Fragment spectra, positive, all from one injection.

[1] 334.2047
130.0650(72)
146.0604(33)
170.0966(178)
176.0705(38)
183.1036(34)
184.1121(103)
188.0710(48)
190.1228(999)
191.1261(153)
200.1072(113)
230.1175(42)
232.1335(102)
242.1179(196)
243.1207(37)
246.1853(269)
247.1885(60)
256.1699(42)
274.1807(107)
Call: Ion C19H28NO4+, likely [M+H]+ of C19H27NO4; structure open. Confidence 0.98. Elutes at 2027 s.
Peak assignments: 130.0650: C9H8N+; 170.0966: C12H12N+; 184.1121: C13H14N+; 188.0710: C11H10NO2+; 190.1228: C12H16NO+; 200.1072: C13H14NO+; 230.1175: C14H16NO2+; 232.1335: C14H18NO2+; 246.1853: C16H24NO+ (C3H4O3 lost); 256.1699: C17H22NO+ (C2H6O3 lost); 274.1807: C17H24NO2+ (C2H4O2 lost)

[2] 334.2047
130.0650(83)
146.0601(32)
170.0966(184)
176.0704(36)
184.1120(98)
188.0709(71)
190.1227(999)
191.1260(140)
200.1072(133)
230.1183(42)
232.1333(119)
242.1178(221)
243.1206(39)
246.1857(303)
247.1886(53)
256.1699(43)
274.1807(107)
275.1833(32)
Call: Ion C19H28NO4+, likely [M+H]+ of C19H27NO4; structure open. Confidence 0.98. Elutes at 2028 s.
Peak assignments: 130.0650: C9H8N+; 170.0966: C12H12N+; 184.1120: C13H14N+; 188.0709: C11H10NO2+; 190.1227: C12H16NO+; 200.1072: C13H14NO+; 230.1183: C14H16NO2+; 232.1333: C14H18NO2+; 246.1857: C16H24NO+ (C3H4O3 lost); 256.1699: C17H22NO+ (C2H6O3 lost); 274.1807: C17H24NO2+ (C2H4O2 lost)

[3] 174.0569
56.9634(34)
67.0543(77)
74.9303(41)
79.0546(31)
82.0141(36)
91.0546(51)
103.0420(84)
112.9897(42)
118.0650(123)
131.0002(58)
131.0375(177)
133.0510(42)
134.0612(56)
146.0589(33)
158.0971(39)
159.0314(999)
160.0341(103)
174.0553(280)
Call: Ion C10H8NO2+, likely [M+H]+ of C10H7NO2; structure open. Confidence 0.94. Elutes at 2036 s.
Peak assignments: 91.0546: C7H7+ (C3HNO2 lost); 118.0650: C8H8N+ (C2O2 lost); 131.0375: C8H5NO+•; 159.0314: C9H5NO2+•; 174.0553: C10H8NO2+ precursor

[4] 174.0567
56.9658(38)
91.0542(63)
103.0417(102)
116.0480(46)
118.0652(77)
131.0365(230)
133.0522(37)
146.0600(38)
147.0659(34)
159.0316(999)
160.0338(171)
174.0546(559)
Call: Ion C10H8NO2+, likely [M+H]+ of C10H7NO2; structure open. Confidence 0.96. Elutes at 2038 s.
Peak assignments: 91.0542: C7H7+ (C3HNO2 lost); 103.0417: C7H5N+•; 118.0652: C8H8N+ (C2O2 lost); 131.0365: C8H5NO+•; 159.0316: C9H5NO2+•; 174.0546: C10H8NO2+ precursor

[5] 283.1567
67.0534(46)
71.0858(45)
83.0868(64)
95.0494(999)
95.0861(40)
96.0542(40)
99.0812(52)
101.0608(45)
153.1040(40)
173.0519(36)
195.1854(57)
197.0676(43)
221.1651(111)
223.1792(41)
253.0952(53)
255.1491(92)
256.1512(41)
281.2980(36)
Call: Composition C15H23O5+; not identified further. Confidence 0.93. Elutes at 2050 s.
Peak assignments: 67.0534: C5H7+; 71.0858: C5H11+; 83.0868: C6H11+; 95.0494: C6H7O+; 99.0812: C6H11O+; 101.0608: C5H9O2+

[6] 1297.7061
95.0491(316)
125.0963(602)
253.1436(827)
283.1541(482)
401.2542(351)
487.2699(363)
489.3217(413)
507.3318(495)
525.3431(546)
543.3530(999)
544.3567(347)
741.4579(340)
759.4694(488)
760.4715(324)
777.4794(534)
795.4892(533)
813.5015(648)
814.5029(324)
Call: No confident match or formula. Elutes at 2057 s.

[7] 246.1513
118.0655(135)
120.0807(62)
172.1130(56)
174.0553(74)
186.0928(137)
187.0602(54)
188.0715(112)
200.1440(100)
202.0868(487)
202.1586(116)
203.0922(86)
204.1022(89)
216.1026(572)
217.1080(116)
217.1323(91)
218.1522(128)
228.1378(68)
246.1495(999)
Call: Ion C15H20NO2+, likely [M+H]+ of C15H19NO2; structure open. Confidence 0.95. Elutes at 2059 s.
Peak assignments: 118.0655: C8H8N+; 120.0807: C8H10N+; 172.1130: C12H14N+ (C3H6O2 lost); 174.0553: C10H8NO2+ (C5H12 lost); 186.0928: C12H12NO+ (C3H8O lost); 188.0715: C11H10NO2+ (C4H10 lost); 200.1440: C14H18N+ (CH2O2 lost); 202.0868: C12H12NO2+ (C3H8 lost); 202.1586: C14H20N+ (CO2 lost); 204.1022: C12H14NO2+ (C3H6 lost); 216.1026: C13H14NO2+ (C2H6 lost); 228.1378: C15H18NO+ (H2O lost); 246.1495: C15H20NO2+ precursor

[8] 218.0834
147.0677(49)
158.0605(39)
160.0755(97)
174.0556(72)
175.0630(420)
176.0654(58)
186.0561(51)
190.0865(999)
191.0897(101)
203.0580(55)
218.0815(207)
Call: Composition C12H12NO3+; not identified further. Confidence 0.99. Elutes at 2067 s.
Peak assignments: 160.0755: C10H10NO+ (C2H2O2 lost); 174.0556: C10H8NO2+ (C2H4O lost); 175.0630: C10H9NO2+•; 186.0561: C11H8NO2+ (CH4O lost); 190.0865: C11H12NO2+ (CO lost); 218.0815: C12H12NO3+ precursor

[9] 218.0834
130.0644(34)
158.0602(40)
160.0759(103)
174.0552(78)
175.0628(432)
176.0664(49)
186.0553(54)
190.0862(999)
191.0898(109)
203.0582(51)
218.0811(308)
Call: Composition C12H12NO3+; not identified further. Confidence 0.99. Elutes at 2069 s.
Peak assignments: 160.0759: C10H10NO+ (C2H2O2 lost); 174.0552: C10H8NO2+ (C2H4O lost); 175.0628: C10H9NO2+•; 186.0553: C11H8NO2+ (CH4O lost); 190.0862: C11H12NO2+ (CO lost); 218.0811: C12H12NO3+ precursor

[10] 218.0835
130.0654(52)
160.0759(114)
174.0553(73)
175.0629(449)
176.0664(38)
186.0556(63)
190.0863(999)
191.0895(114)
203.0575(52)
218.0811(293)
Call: Composition C12H12NO3+; not identified further. Confidence 0.99. Elutes at 2070 s.
Peak assignments: 130.0654: C9H8N+ (C3H4O3 lost); 160.0759: C10H10NO+ (C2H2O2 lost); 174.0553: C10H8NO2+ (C2H4O lost); 175.0629: C10H9NO2+•; 186.0556: C11H8NO2+ (CH4O lost); 190.0863: C11H12NO2+ (CO lost); 218.0811: C12H12NO3+ precursor

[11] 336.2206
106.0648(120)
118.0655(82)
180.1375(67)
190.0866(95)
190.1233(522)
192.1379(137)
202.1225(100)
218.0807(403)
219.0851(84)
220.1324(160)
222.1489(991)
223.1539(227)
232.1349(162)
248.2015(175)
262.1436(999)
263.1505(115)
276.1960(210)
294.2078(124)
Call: Ion C19H30NO4+, likely [M+H]+ of C19H29NO4; structure open. Confidence 0.96. Elutes at 2075 s.
Peak assignments: 106.0648: C7H8N+; 118.0655: C8H8N+; 180.1375: C11H18NO+; 190.0866: C11H12NO2+; 190.1233: C12H16NO+; 192.1379: C12H18NO+; 202.1225: C13H16NO+; 220.1324: C13H18NO2+; 222.1489: C13H20NO2+; 232.1349: C14H18NO2+; 248.2015: C16H26NO+ (C3H4O3 lost); 262.1436: C15H20NO3+ (C4H10O lost); 263.1505: C15H21NO3+•; 276.1960: C17H26NO2+ (C2H4O2 lost); 294.2078: C17H28NO3+ (C2H2O lost)

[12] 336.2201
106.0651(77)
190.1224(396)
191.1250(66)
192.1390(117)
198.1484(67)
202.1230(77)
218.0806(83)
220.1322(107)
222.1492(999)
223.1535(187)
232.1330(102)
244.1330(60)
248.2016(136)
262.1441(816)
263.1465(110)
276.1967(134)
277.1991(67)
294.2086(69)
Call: Ion C19H30NO4+, likely [M+H]+ of C19H29NO4; structure open. Confidence 0.96. Elutes at 2078 s.
Peak assignments: 106.0651: C7H8N+; 190.1224: C12H16NO+; 192.1390: C12H18NO+; 198.1484: C11H20NO2+; 202.1230: C13H16NO+; 220.1322: C13H18NO2+; 222.1492: C13H20NO2+; 232.1330: C14H18NO2+; 248.2016: C16H26NO+ (C3H4O3 lost); 262.1441: C15H20NO3+ (C4H10O lost); 276.1967: C17H26NO2+ (C2H4O2 lost); 294.2086: C17H28NO3+ (C2H2O lost)

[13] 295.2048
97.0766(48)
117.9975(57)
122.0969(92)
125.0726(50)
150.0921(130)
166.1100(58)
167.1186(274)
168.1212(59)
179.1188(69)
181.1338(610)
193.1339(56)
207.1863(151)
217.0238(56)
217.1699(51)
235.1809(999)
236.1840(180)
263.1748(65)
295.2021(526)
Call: Ion C16H27N2O3+, likely [M+H]+ of C16H26N2O3; structure open. Likely class: Carboxylic acids and derivatives. Confidence 0.97. Elutes at 2113 s.
Peak assignments: 97.0766: C5H9N2+; 122.0969: C8H12N+; 150.0921: C9H12NO+; 167.1186: C9H15N2O+; 179.1188: C10H15N2O+; 181.1338: C10H17N2O+; 193.1339: C11H17N2O+; 207.1863: C13H23N2+ (C3H4O3 lost); 217.1699: C14H21N2+ (C2H6O3 lost); 235.1809: C14H23N2O+ (C2H4O2 lost); 263.1748: C15H23N2O2+ (CH4O lost); 295.2021: C16H27N2O3+ precursor

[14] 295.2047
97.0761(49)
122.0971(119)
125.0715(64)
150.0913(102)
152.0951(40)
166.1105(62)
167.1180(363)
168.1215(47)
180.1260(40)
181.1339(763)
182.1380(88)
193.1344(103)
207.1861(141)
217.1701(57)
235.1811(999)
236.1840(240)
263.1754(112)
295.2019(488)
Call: Ion C16H27N2O3+, likely [M+H]+ of C16H26N2O3; structure open. Likely class: Carboxylic acids and derivatives. Confidence 0.97. Elutes at 2115 s.
Peak assignments: 97.0761: C5H9N2+; 122.0971: C8H12N+; 125.0715: C6H9N2O+; 150.0913: C9H12NO+; 167.1180: C9H15N2O+; 181.1339: C10H17N2O+; 193.1344: C11H17N2O+; 207.1861: C13H23N2+ (C3H4O3 lost); 217.1701: C14H21N2+ (C2H6O3 lost); 235.1811: C14H23N2O+ (C2H4O2 lost); 263.1754: C15H23N2O2+ (CH4O lost); 295.2019: C16H27N2O3+ precursor

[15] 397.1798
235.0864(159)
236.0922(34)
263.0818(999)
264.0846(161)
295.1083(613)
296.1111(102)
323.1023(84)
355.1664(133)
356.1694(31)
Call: Ion C22H25N2O5+, likely [M+H]+ of C22H24N2O5; structure open. Confidence 0.97. Elutes at 2143 s.
Peak assignments: 235.0864: C15H11N2O+; 263.0818: C16H11N2O2+; 295.1083: C17H15N2O3+; 323.1023: C18H15N2O4+ (C4H10O lost); 355.1664: C20H23N2O4+ (C2H2O lost)

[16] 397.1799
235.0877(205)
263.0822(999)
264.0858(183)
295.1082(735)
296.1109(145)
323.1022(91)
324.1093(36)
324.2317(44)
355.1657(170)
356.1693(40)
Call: Ion C22H25N2O5+, likely [M+H]+ of C22H24N2O5; structure open. Confidence 0.96. Elutes at 2146 s.
Peak assignments: 235.0877: C15H11N2O+; 263.0822: C16H11N2O2+; 295.1082: C17H15N2O3+; 323.1022: C18H15N2O4+ (C4H10O lost); 355.1657: C20H23N2O4+ (C2H2O lost)

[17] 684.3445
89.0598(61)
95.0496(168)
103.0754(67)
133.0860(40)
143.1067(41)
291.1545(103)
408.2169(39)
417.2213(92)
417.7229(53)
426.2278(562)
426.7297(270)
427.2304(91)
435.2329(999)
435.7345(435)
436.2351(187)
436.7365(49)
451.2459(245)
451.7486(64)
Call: Unassigned. Elutes at 2149 s.

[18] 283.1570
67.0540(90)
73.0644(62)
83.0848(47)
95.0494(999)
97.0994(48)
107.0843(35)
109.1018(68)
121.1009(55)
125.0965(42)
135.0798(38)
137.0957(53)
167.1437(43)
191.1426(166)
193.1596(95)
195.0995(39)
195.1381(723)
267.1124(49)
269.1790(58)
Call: Ion C15H23O5+, likely [M+H]+ of C15H22O5; structure open. Confidence 0.94. Elutes at 2169 s.
Chance of each structure for C15H22O5 [M+H]+: artemisinin, CC1CCC2C(C)C(=O)OC3OC4(C)CCC1C32OO4 0.35; something else 0.65
Peak assignments: 67.0540: C5H7+; 73.0644: C4H9O+; 83.0848: C6H11+; 95.0494: C6H7O+; 109.1018: C8H13+; 121.1009: C9H13+; 125.0965: C8H13O+; 137.0957: C9H13O+; 167.1437: C11H19O+; 191.1426: C13H19O+ (C2H4O4 lost); 193.1596: C13H21O+ (C2H2O4 lost); 195.1381: C12H19O2+ (C3H4O3 lost)

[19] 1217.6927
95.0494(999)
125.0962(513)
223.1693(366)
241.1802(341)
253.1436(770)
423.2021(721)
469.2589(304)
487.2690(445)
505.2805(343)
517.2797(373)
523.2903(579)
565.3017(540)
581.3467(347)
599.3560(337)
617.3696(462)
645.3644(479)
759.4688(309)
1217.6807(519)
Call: Not annotated. Elutes at 2178 s.

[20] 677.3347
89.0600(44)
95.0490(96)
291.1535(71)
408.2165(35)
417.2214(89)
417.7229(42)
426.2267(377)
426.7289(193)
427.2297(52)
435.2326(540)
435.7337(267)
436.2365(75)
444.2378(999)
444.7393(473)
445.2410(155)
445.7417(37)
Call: Unassigned. Elutes at 2184 s.

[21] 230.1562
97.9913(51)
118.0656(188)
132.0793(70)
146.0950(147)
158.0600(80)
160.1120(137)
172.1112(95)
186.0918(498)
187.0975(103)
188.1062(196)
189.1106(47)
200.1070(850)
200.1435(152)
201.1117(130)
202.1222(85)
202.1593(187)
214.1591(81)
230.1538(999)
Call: Ion C15H20NO+, likely [M+H]+ of C15H19NO; structure open. Confidence 0.90. Elutes at 2189 s.
Peak assignments: 118.0656: C8H8N+; 158.0600: C10H8NO+ (C5H12 lost); 160.1120: C11H14N+ (C4H6O lost); 172.1112: C12H14N+ (C3H6O lost); 186.0918: C12H12NO+ (C3H8 lost); 188.1062: C12H14NO+ (C3H6 lost); 200.1070: C13H14NO+ (C2H6 lost); 200.1435: C14H18N+ (CH2O lost); 202.1222: C13H16NO+ (C2H4 lost); 202.1593: C14H20N+ (CO lost); 230.1538: C15H20NO+ precursor

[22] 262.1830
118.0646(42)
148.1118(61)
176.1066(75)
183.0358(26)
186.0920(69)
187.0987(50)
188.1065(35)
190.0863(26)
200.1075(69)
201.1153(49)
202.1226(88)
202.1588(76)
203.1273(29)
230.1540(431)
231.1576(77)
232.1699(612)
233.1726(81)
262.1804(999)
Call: Ion C16H24NO2+, likely [M+H]+ of C16H23NO2; structure open. Confidence 0.87. Elutes at 2191 s.
Peak assignments: 118.0646: C8H8N+; 148.1118: C10H14N+; 176.1066: C11H14NO+ (C5H10O lost); 188.1065: C12H14NO+ (C4H10O lost); 190.0863: C11H12NO2+ (C5H12 lost); 200.1075: C13H14NO+ (C3H10O lost); 202.1226: C13H16NO+ (C3H8O lost); 202.1588: C14H20N+ (C2H4O2 lost); 230.1540: C15H20NO+ (CH4O lost); 232.1699: C15H22NO+ (CH2O lost); 262.1804: C16H24NO2+ precursor

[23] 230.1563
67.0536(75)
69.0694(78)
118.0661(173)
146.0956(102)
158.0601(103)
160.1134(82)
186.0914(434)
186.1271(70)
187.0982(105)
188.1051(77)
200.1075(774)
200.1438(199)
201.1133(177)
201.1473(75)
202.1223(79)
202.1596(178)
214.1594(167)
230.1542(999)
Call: Ion C15H20NO+, likely [M+H]+ of C15H19NO; structure open. Confidence 0.91. Elutes at 2192 s.
Peak assignments: 67.0536: C5H7+; 69.0694: C5H9+; 118.0661: C8H8N+; 146.0956: C10H12N+ (C5H8O lost); 158.0601: C10H8NO+ (C5H12 lost); 186.0914: C12H12NO+ (C3H8 lost); 186.1271: C13H16N+ (C2H4O lost); 187.0982: C12H13NO+•; 200.1075: C13H14NO+ (C2H6 lost); 200.1438: C14H18N+ (CH2O lost); 202.1223: C13H16NO+ (C2H4 lost); 202.1596: C14H20N+ (CO lost); 230.1542: C15H20NO+ precursor

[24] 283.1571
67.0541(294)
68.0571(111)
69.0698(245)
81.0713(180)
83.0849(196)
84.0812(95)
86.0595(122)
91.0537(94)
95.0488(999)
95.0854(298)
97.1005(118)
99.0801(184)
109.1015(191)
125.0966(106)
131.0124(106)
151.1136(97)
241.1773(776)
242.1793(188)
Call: Composition C15H23O5+; not identified further. Confidence 0.99. Elutes at 2231 s.
Peak assignments: 67.0541: C5H7+; 69.0698: C5H9+; 83.0849: C6H11+; 91.0537: C7H7+; 95.0488: C6H7O+; 95.0854: C7H11+; 97.1005: C7H13+; 99.0801: C6H11O+; 109.1015: C8H13+; 125.0966: C8H13O+

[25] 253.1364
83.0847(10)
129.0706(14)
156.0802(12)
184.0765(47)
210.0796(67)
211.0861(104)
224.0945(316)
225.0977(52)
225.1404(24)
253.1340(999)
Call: C16H17N2O+ fits the precursor and fragments; [M+H]+ of C16H16N2O. Structure not assigned. Elutes at 2235 s.
Peak assignments: 129.0706: C10H9+; 184.0765: C12H10NO+ (C4H7N lost); 210.0796: C13H10N2O+•; 211.0861: C13H11N2O+ (C3H6 lost); 224.0945: C14H12N2O+•; 225.1404: C15H17N2+ (CO lost); 253.1340: C16H17N2O+ precursor

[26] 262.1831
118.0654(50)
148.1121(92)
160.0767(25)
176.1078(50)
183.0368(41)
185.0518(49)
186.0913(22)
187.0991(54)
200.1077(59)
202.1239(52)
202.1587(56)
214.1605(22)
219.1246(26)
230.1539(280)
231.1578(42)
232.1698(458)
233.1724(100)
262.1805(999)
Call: Composition C16H24NO2+; not identified further. Confidence 1.00. Elutes at 2278 s.
Peak assignments: 118.0654: C8H8N+; 148.1121: C10H14N+; 160.0767: C10H10NO+; 176.1078: C11H14NO+ (C5H10O lost); 187.0991: C12H13NO+•; 200.1077: C13H14NO+ (C3H10O lost); 202.1239: C13H16NO+ (C3H8O lost); 202.1587: C14H20N+ (C2H4O2 lost); 214.1605: C15H20N+ (CH4O2 lost); 230.1539: C15H20NO+ (CH4O lost); 232.1698: C15H22NO+ (CH2O lost); 262.1805: C16H24NO2+ precursor

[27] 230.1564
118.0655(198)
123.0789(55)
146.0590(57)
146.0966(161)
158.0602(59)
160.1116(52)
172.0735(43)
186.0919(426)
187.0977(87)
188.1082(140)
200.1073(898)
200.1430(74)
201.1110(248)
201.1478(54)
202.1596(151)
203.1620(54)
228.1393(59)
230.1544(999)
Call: Ion C15H20NO+, likely [M+H]+ of C15H19NO; structure open. Confidence 0.90. Elutes at 2281 s.
Peak assignments: 118.0655: C8H8N+; 146.0590: C9H8NO+ (C6H12 lost); 146.0966: C10H12N+ (C5H8O lost); 158.0602: C10H8NO+ (C5H12 lost); 160.1116: C11H14N+ (C4H6O lost); 186.0919: C12H12NO+ (C3H8 lost); 188.1082: C12H14NO+ (C3H6 lost); 200.1073: C13H14NO+ (C2H6 lost); 200.1430: C14H18N+ (CH2O lost); 202.1596: C14H20N+ (CO lost); 230.1544: C15H20NO+ precursor

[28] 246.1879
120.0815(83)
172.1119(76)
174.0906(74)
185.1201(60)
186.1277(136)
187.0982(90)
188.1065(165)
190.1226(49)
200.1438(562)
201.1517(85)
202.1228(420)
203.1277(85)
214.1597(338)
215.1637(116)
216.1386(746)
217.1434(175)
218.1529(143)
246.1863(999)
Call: Composition C16H24NO+; not identified further. Confidence 1.00. Elutes at 2328 s.
Peak assignments: 120.0815: C8H10N+; 172.1119: C12H14N+ (C4H10O lost); 174.0906: C11H12NO+ (C5H12 lost); 186.1277: C13H16N+ (C3H8O lost); 188.1065: C12H14NO+ (C4H10 lost); 190.1226: C12H16NO+ (C4H8 lost); 200.1438: C14H18N+ (C2H6O lost); 201.1517: C14H19N+•; 202.1228: C13H16NO+ (C3H8 lost); 214.1597: C15H20N+ (CH4O lost); 216.1386: C14H18NO+ (C2H6 lost); 218.1529: C14H20NO+ (C2H4 lost); 246.1863: C16H24NO+ precursor

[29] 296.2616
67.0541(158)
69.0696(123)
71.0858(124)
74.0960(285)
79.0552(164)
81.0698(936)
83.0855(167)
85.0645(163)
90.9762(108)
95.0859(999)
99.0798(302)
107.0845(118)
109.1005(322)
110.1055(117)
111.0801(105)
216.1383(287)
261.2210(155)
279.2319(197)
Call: Tentative composition C18H34NO2+. Confidence 0.79. Elutes at 2336 s.
Peak assignments: 67.0541: C5H7+; 69.0696: C5H9+; 71.0858: C5H11+; 79.0552: C6H7+; 81.0698: C6H9+; 83.0855: C6H11+; 85.0645: C5H9O+; 95.0859: C7H11+; 99.0798: C6H11O+; 107.0845: C8H11+; 109.1005: C8H13+; 111.0801: C7H11O+; 261.2210: C18H29O+ (H2O + NH3 lost); 279.2319: C18H31O2+ (NH3 lost)

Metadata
Sample origin: Nocardia
MS platform: maXis
Preparation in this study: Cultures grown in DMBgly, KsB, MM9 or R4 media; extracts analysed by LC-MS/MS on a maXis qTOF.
Run details: medium: MM9; strain: IFM0406
Project: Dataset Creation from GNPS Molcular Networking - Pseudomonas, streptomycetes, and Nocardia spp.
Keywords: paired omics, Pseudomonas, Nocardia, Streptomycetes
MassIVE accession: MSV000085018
